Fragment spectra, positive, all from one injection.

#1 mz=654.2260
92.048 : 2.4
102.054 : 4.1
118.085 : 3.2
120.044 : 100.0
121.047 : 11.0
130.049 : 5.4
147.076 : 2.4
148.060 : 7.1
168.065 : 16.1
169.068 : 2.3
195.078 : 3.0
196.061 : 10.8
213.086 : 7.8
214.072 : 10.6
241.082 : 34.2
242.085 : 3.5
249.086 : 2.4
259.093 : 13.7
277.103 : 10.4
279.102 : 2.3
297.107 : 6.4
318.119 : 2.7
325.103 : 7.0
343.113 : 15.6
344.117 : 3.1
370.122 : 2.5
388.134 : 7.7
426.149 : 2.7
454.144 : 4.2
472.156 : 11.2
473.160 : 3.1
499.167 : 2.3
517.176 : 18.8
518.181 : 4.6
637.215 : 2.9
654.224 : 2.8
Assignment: Ion C27H36N5O14+, likely [M+H]+ of C27H35N5O14; structure open. Estimated probability 0.92. Eluted at 0.7 min.
Candidates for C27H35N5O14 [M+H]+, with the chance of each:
- Nc1ccc(C(=O)NC(CCC(=O)NC(CCC(=O)NC(CCC(=O)NC(CCC(=O)O)C(=O)O)C(=O)O)C(=O)O)C(=O)O)cc1 (in silico), p=0.22
- not listed, p=0.78

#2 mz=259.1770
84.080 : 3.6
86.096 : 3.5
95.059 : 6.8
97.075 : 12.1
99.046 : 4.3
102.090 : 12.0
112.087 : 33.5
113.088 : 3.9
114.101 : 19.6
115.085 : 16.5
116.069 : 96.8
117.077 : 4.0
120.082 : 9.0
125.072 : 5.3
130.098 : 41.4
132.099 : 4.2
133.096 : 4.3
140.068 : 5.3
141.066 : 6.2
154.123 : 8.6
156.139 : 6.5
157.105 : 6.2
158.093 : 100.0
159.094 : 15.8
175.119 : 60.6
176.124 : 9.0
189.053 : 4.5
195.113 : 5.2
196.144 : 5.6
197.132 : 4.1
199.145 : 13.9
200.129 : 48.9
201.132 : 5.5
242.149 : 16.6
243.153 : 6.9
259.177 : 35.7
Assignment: Ion C11H23N4O3+, likely [M+H]+ of C11H22N4O3; structure open. Estimated probability 0.97. Eluted at 0.7 min.
Candidates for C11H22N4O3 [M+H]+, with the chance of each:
- Arg-C5:0, CCCCC(=O)NC(CCCNC(=N)N)C(=O)O (in silico), p=0.12
- CC(C)CC(=O)NC(CCCNC(=N)N)C(=O)O (in silico), p=0.06
- not listed, p=0.82

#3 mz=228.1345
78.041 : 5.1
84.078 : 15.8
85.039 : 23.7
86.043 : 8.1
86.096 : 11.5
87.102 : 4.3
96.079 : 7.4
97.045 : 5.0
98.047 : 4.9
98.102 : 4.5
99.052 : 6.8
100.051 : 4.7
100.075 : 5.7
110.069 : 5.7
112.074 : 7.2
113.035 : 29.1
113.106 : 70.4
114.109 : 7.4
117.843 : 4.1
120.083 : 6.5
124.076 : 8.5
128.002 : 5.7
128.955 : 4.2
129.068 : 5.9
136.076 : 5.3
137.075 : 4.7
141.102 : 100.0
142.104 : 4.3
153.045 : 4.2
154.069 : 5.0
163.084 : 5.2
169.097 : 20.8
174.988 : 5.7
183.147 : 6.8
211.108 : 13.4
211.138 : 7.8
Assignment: Ion C10H18N3O3+, likely [M+H]+ of C10H17N3O3; structure open. Likely class: Carboxylic acids and derivatives. Estimated probability 0.92. Eluted at 0.7 min.
Candidates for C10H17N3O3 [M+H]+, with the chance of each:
- Cordycedipeptide A, CCC(C)C1NC(=O)C(CC(N)=O)NC1=O, p=0.38
- CC(C)CC1NC(=O)C(CC(N)=O)NC1=O, p=0.18
- not listed, p=0.44

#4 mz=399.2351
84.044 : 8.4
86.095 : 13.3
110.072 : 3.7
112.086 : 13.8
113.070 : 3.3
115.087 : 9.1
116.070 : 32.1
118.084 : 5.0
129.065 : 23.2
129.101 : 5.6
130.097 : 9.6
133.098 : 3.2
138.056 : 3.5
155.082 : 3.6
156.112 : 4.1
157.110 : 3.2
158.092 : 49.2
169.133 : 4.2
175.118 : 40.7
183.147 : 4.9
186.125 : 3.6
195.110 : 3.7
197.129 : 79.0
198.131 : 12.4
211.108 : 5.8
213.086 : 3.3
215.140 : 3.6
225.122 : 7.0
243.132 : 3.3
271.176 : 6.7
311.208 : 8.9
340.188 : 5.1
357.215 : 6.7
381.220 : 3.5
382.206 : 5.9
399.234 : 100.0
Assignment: Ion C17H31N6O5+, likely [M+H]+ of C17H30N6O5; structure open. Likely class: Polypeptides. Estimated probability 0.95. Eluted at 0.8 min.
Candidates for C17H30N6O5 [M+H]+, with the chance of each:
- CC(C)CC(NC(=O)C1CCC(=O)N1)C(=O)NC(CCCN=C(N)N)C(=O)O, p=0.45
- Pyroglutamylisoleucylarginine, CCC(C)C(NC(=O)C1CCC(=O)N1)C(=O)NC(CCCN=C(N)N)C(=O)O, p=0.12
- not listed, p=0.43

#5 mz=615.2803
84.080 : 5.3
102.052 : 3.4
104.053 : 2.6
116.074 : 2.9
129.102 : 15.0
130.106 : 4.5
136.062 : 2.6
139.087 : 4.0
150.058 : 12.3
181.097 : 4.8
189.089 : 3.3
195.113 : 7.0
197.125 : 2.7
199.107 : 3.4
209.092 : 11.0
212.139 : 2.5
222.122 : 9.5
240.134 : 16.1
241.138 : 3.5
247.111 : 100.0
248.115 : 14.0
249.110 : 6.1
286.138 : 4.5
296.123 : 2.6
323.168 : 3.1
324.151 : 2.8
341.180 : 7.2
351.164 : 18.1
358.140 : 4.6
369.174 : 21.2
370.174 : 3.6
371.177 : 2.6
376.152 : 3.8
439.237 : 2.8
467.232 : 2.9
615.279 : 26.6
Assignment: Ion C26H43N6O9S+, likely [M+H]+ of C26H42N6O9S; structure open. Likely class: Polypeptides. Estimated probability 0.92. Eluted at 1.4 min.
Candidates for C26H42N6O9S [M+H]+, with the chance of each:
- CSCCC(NC(=O)C1CCCN1C(=O)C(CCC(=O)O)NC(=O)C(CCCCN)NC(=O)C1CCC(=O)N1)C(=O)O (in silico), p=0.23
- not listed, p=0.77

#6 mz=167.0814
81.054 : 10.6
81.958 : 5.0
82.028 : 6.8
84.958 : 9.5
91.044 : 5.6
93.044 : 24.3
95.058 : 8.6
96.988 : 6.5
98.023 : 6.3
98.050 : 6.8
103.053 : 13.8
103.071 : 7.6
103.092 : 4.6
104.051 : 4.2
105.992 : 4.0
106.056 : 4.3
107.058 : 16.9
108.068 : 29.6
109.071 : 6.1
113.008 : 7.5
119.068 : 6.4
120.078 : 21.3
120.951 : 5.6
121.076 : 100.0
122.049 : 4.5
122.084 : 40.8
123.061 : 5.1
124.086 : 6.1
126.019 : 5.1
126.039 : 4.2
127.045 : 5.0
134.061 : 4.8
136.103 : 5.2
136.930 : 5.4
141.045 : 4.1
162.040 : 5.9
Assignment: Ion C8H11N2O2+, likely [M+H]+ of C8H10N2O2; structure open. Estimated probability 0.98. Eluted at 1.4 min.

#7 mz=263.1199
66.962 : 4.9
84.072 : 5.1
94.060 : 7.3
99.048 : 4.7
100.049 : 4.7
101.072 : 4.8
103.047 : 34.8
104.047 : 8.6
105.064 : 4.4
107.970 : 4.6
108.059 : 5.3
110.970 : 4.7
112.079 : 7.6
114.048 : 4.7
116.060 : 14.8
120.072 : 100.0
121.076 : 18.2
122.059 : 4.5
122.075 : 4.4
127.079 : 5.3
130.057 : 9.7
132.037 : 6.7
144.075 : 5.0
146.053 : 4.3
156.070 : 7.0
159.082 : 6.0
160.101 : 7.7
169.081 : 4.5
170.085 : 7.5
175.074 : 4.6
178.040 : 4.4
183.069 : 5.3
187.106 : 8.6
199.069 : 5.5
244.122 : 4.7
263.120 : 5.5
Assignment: No confident match or formula. Eluted at 2.6 min.

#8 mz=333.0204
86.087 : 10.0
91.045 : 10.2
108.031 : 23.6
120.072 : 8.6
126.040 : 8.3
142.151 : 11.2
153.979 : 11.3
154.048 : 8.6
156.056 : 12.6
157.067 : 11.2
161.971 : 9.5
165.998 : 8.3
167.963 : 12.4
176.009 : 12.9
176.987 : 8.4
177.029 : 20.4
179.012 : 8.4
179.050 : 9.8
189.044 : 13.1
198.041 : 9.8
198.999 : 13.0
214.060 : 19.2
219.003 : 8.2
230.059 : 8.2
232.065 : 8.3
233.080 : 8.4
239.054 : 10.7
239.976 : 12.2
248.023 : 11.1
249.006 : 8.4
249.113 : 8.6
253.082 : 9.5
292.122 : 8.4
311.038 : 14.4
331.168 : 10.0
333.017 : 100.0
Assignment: Level 4: C8H10F2N2O8S | [M+H]+. Eluted at 3.9 min.

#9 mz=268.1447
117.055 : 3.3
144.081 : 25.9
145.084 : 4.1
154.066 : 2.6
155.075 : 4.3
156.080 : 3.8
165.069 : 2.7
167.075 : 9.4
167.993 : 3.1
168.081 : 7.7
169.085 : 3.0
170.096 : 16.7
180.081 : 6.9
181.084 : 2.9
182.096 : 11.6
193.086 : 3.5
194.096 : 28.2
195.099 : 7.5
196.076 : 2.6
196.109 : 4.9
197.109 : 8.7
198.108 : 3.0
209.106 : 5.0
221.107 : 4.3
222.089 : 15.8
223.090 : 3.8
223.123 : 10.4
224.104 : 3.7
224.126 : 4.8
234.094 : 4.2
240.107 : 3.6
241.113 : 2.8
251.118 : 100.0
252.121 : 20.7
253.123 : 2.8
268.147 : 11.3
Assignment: Ion C16H18N3O+, likely [M+H]+ of C16H17N3O; structure open. Estimated probability 0.97. Eluted at 4.4 min.
Candidates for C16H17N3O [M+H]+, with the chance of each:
- NC(=O)C1=CN2CCc3c([nH]c4ccccc34)C2CC1 (in silico), p=0.15
- not listed, p=0.85

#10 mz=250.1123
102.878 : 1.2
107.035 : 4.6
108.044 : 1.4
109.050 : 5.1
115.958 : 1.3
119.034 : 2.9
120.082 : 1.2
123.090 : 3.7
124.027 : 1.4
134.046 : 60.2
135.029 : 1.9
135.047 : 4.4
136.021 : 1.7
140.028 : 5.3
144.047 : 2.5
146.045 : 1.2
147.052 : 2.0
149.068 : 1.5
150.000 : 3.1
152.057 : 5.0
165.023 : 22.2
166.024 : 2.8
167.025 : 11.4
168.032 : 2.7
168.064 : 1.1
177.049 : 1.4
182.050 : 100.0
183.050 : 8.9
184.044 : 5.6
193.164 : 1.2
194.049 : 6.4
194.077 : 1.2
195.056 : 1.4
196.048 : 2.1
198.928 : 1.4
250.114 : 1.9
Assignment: Ion C11H16N5S+, likely [M+H]+ of C11H15N5S; structure open. Likely class: Imidazopyrimidines. Estimated probability 0.96. Eluted at 4.5 min.
Candidates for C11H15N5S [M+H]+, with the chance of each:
- N-(3-methylbut-2-enyl)-2-methylsulfanyl-7H-purin-6-amine, CSc1nc(NCC=C(C)C)c2[nH]cnc2n1, p=0.34
- not listed, p=0.66

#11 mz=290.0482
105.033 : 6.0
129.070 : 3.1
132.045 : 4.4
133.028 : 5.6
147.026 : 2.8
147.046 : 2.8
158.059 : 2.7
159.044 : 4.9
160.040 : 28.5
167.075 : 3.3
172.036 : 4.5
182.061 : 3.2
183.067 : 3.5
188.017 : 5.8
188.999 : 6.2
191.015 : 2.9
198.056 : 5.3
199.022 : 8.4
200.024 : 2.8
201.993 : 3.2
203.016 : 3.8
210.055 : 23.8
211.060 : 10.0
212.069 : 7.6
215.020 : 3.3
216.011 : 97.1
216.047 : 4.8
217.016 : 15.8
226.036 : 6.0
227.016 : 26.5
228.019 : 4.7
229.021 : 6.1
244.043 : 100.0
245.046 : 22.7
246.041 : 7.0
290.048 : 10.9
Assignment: Ion C14H12NO4S+, likely [M+H]+ of C14H11NO4S; structure open. Likely class: Naphthalenes. Estimated probability 0.98. Eluted at 4.6 min.
Candidates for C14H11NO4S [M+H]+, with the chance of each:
- O=C1C2=C(SCCC(C(=O)O)N2)C(=O)c2ccccc21 (in silico), p=0.20
- not listed, p=0.80

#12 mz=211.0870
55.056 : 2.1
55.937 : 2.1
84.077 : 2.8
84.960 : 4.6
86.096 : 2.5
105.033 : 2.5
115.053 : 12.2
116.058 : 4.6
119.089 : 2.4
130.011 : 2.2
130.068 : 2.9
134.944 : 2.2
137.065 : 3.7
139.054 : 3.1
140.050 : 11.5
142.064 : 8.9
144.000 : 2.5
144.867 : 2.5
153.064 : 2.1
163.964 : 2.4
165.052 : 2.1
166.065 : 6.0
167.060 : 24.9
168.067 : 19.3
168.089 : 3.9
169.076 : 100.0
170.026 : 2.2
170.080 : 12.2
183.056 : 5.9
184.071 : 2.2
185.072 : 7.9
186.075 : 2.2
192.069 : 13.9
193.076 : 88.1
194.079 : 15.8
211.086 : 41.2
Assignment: Best structure, with high confidence: 1-acetyl beta carboline, CC(=O)c1nccc2c1[nH]c1ccccc12 (C13H10N2O, [M+H]+). Likely class: Harmala alkaloids. Estimated probability 0.92. Eluted at 4.8 min.
Candidates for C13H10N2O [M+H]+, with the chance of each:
- 1-acetyl beta carboline, CC(=O)c1nccc2c1[nH]c1ccccc12, p=0.92
- not listed, p=0.08

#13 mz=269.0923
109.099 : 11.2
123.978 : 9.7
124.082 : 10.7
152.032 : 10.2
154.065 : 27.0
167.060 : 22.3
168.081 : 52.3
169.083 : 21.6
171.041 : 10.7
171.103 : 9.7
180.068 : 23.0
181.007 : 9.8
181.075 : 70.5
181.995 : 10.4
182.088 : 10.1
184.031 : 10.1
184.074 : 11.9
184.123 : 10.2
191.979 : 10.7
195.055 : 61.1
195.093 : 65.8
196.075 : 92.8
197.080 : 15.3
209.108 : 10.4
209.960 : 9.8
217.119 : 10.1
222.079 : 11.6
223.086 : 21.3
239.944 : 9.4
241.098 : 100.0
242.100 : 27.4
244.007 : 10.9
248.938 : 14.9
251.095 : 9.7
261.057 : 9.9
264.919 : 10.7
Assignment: Ion C15H13N2O3+, likely [M+H]+ of C15H12N2O3; structure open. Estimated probability 0.77. Eluted at 5.1 min.

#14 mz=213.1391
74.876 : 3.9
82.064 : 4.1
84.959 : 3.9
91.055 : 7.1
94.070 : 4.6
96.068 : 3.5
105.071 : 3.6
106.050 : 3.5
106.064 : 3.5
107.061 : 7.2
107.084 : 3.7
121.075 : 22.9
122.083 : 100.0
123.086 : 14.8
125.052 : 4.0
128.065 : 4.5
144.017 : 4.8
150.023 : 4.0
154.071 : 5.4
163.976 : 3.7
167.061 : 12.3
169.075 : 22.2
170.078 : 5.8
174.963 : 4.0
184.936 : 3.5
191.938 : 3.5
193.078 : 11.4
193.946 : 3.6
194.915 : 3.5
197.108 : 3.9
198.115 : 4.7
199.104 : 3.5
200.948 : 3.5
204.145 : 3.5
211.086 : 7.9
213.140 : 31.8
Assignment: Ion C14H17N2+, likely [M+H]+ of C14H16N2; structure open. Estimated probability 0.92. Eluted at 5.2 min.

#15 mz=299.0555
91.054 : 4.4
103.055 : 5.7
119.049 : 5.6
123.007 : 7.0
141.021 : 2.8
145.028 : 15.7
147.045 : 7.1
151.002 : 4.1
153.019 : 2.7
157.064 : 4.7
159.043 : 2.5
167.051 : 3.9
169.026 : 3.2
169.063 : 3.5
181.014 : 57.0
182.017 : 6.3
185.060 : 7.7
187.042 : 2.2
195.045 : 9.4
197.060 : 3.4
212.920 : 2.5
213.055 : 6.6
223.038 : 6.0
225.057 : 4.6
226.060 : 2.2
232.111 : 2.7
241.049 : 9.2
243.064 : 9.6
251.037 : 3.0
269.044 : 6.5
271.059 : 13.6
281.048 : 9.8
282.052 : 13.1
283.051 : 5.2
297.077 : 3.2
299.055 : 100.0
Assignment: Ion C16H11O6+, likely [M+H]+ of C16H10O6; structure open. Estimated probability 0.98. Eluted at 5.2 min.
Candidates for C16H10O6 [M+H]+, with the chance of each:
- Irisone B, O=c1c(-c2ccccc2O)coc2cc3c(c(O)c12)OCO3, p=0.14
- not listed, p=0.86

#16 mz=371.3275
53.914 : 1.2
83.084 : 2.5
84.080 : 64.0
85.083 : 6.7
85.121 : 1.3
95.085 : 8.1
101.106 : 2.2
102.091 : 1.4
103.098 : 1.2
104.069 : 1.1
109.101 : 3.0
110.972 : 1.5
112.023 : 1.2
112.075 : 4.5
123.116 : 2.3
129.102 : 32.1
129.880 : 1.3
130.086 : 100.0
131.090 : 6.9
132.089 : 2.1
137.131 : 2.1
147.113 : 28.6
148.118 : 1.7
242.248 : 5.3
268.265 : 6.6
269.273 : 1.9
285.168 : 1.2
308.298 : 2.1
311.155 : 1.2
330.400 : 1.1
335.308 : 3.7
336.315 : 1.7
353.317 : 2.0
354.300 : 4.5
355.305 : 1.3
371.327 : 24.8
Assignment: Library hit: CCCCCCCCCCCCCCC(=O)NC(CCCCN)C(=O)O; C21H42N2O3; [M+H]+. The spectrum does not place double bonds or branches. Eluted at 5.9 min.

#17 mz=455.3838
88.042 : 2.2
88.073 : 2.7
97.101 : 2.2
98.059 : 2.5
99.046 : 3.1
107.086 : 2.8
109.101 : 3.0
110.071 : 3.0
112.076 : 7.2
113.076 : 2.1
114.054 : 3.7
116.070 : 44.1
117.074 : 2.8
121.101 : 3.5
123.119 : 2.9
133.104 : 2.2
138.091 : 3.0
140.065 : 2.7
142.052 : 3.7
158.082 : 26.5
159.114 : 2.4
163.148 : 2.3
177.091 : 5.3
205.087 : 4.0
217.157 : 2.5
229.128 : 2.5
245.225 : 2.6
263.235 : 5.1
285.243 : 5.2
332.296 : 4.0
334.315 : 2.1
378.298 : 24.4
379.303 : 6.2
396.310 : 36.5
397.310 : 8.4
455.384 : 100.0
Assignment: Composition C26H51N2O4+; not identified further. Likely class: Carboxylic acids and derivatives. Estimated probability 1.00. Eluted at 6.0 min.

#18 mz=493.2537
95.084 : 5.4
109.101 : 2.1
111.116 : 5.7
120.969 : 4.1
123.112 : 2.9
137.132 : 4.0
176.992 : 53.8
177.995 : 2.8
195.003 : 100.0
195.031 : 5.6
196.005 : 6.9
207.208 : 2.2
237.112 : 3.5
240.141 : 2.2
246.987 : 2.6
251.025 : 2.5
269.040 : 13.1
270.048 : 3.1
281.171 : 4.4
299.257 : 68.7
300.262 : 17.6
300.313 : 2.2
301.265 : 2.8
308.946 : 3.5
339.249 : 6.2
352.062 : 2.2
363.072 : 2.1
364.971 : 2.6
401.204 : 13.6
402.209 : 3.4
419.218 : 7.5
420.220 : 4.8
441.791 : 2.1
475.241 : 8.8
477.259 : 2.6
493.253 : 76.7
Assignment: [M+Na]+ of LPG 15:0, C21H43O9P. Estimated probability 0.90. Eluted at 6.3 min.

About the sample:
Organisms in the study include: Staphylococcus aureus, Staphylococcus haemolyticus, Acinetobacter pittii, Pantoea conspicua
MS platform: maXis
Extract: 50% methanol
Material: bacterial isolate extract
Method: C18 reversed phase, positive mode, maXis Impact
Dataset: Metabolome vs Metagenome Project
